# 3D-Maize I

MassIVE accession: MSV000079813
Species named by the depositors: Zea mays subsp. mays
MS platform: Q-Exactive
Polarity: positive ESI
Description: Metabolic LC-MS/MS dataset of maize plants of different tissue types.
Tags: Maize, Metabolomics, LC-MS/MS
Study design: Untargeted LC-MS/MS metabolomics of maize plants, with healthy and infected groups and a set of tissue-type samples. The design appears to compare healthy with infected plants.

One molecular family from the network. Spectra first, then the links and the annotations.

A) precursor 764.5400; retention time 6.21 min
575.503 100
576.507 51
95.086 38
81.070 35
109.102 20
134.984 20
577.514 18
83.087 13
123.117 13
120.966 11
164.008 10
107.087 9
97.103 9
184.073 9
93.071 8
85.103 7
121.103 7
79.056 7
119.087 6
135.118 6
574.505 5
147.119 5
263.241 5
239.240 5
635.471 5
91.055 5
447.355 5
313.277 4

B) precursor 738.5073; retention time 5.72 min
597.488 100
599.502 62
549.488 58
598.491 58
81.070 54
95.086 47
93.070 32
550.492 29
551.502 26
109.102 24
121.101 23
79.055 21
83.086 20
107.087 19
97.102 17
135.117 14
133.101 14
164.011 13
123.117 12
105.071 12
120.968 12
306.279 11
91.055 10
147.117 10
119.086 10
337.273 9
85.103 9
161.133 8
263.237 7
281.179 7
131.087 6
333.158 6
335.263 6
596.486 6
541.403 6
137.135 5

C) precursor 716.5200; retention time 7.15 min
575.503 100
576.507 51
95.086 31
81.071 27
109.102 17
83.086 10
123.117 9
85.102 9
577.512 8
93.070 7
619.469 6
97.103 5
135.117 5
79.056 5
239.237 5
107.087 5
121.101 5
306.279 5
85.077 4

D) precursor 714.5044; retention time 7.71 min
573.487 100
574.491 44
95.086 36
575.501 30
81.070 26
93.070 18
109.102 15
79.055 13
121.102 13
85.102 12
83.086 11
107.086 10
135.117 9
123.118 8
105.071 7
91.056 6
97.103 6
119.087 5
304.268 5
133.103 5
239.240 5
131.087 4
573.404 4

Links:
C = D +H2 (2.016)
B = D +C2 (24.003)
A = C +CH4O2 (48.020)

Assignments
D: Fragment formulas: 573.487 C37H65O4+, 95.086 C7H11+. Level 3: PE 34:3 | C39H72NO8P | [M+H]+.
C: [M+H]+ of PE 34:2, C39H74NO8P (rule-based lipid annotation).
B: [M+H]+ of PE 36:5, C41H72NO8P (rule-based lipid annotation). Sum composition; the individual chains are not resolved.
A: Level 3: PG 34:2 | C40H75O10P | [M+NH4]+.
